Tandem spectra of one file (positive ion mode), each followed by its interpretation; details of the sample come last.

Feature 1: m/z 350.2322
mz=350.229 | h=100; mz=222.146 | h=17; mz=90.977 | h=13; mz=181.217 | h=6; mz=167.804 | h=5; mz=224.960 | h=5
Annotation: Not annotated. RT = 3.4 min

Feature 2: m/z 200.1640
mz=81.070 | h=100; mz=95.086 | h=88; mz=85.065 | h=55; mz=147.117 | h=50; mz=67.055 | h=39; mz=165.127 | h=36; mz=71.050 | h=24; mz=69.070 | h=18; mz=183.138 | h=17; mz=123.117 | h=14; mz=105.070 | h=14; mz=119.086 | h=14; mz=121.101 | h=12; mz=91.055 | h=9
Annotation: The ion is C11H22NO2+. (p = 0.96). RT = 3.4 min.
Peak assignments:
  67.055 C5H7+
  69.070 C5H9+
  71.050 C4H7O+
  81.070 C6H9+
  85.065 C5H9O+
  91.055 C7H7+
  95.086 C7H11+
  105.070 C8H9+ (C3H13NO2 lost)
  119.086 C9H11+ (C2H11NO2 lost)
  121.101 C9H13+ (C2H9NO2 lost)
  123.117 C9H15+ (C2H7NO2 lost)
  147.117 C11H15+ (2 H2O + NH3 lost)
  165.127 C11H17O+ (H2O + NH3 lost)
  183.138 C11H19O2+ (NH3 lost)

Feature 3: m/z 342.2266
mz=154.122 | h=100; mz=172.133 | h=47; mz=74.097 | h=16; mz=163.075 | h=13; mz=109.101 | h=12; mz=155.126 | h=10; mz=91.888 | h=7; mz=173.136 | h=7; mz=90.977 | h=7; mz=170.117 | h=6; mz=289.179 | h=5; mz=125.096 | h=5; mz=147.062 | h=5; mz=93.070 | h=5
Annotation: Ion C18H32NO5+, likely [M+H]+ of C18H31NO5; structure open. (p = 0.91). RT = 3.4 min.
Peak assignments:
  74.097 C4H12N+
  93.070 C7H9+
  109.101 C8H13+
  125.096 C8H13O+
  154.122 C9H16NO+
  163.075 C10H11O2+
  170.117 C9H16NO2+
  172.133 C9H18NO2+
Structure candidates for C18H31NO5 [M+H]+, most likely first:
  O=C(O)CCCCCCCC(=O)NCC1(CC(=O)O)CCCCC1 (in silico) (12%)
  not listed (88%)

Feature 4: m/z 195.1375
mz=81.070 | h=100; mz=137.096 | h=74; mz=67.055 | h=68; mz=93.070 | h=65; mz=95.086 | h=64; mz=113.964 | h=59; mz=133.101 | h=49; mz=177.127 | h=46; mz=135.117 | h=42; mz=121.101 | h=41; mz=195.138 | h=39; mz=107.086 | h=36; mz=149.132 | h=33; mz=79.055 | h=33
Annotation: The ion is C12H19O2+. (p = 1.00). RT = 3.5 min.
Peak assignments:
  67.055 C5H7+
  79.055 C6H7+
  81.070 C6H9+
  93.070 C7H9+
  95.086 C7H11+
  107.086 C8H11+ (C4H8O2 lost)
  121.101 C9H13+ (C3H6O2 lost)
  133.101 C10H13+ (C2H6O2 lost)
  135.117 C10H15+ (C2H4O2 lost)
  137.096 C9H13O+ (C3H6O lost)
  149.132 C11H17+ (CH2O2 lost)
  177.127 C12H17O+ (H2O lost)
  195.138 C12H19O2+ precursor

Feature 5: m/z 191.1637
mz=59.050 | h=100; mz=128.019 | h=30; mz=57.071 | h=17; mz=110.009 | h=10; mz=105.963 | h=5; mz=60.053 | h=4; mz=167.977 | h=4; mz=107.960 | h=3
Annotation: Ion C10H23O3+, likely [M+H]+ of C10H22O3; structure open. Likely class: Organooxygen compounds. (p = 0.91). RT = 3.5 min.
Peak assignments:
  57.071 C4H9+
  59.050 C3H7O+
Structure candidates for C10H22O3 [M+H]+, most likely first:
  1-(1-butoxypropan-2-yloxy)propan-2-ol, CCCCOCC(C)OCC(C)O (27%)
  2-(2-butoxypropoxy)propan-1-ol, CCCCOC(C)COC(C)CO (5%)
  3-(3-butoxypropoxy)propan-1-ol, CCCCOCCCOCCCO (in silico) (3%)
  1-(2-butoxypropoxy)propan-2-ol, CCCCOC(C)COCC(C)O (3%)
  not listed (62%)

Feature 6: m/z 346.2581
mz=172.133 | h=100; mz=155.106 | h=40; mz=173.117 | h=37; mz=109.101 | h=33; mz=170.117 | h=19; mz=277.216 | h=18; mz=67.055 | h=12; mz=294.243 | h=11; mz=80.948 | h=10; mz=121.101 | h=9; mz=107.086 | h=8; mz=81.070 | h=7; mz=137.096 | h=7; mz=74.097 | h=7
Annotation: The ion is C18H36NO5+. (p = 0.99). RT = 3.5 min.
Peak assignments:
  67.055 C5H7+
  81.070 C6H9+
  107.086 C8H11+
  109.101 C8H13+
  121.101 C9H13+
  137.096 C9H13O+
  155.106 C9H15O2+
  170.117 C9H16NO2+
  172.133 C9H18NO2+
  173.117 C9H17O3+

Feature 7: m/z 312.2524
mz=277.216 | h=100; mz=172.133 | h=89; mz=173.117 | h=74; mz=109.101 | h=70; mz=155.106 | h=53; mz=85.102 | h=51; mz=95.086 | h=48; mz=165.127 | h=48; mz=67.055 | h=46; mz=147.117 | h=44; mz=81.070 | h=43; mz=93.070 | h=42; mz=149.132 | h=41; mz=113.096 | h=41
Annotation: The ion is C18H34NO3+. (p = 0.99). RT = 3.5 min.
Peak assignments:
  67.055 C5H7+
  81.070 C6H9+
  85.102 C6H13+
  93.070 C7H9+
  95.086 C7H11+
  109.101 C8H13+
  113.096 C7H13O+
  147.117 C11H15+
  149.132 C11H17+
  155.106 C9H15O2+
  165.127 C11H17O+
  172.133 C9H18NO2+
  173.117 C9H17O3+
  277.216 C18H29O2+ (H2O + NH3 lost)

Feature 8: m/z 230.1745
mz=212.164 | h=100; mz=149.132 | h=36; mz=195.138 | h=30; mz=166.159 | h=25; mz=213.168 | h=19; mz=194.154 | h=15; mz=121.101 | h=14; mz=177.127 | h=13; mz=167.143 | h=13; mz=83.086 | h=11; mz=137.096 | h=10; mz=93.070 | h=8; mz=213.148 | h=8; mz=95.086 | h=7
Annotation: Ion C12H24NO3+, likely [M+H]+ of C12H23NO3; structure open. Likely class: Fatty Acyls. (p = 0.95). RT = 3.5 min.
Peak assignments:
  83.086 C6H11+
  93.070 C7H9+
  95.086 C7H11+
  121.101 C9H13+
  137.096 C9H13O+ (C3H11NO2 lost)
  149.132 C11H17+ (CH7NO3 lost)
  166.159 C11H20N+ (CH2O2 + H2O lost)
  167.143 C11H19O+ (CH5NO2 lost)
  177.127 C12H17O+ (2 H2O + NH3 lost)
  194.154 C12H20NO+ (2 H2O lost)
  195.138 C12H19O2+ (H2O + NH3 lost)
  212.164 C12H22NO2+ (H2O lost)
  213.148 C12H21O3+ (NH3 lost)
Structure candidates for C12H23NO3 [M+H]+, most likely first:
  12-amino-12-oxododecanoic acid, NC(=O)CCCCCCCCCCC(=O)O (in silico) (21%)
  not listed (79%)

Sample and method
Acquired on: Q Exactive
Study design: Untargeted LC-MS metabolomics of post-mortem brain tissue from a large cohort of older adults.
Sample: run type: blank
Dataset: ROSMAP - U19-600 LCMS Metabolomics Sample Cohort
Keywords: brain
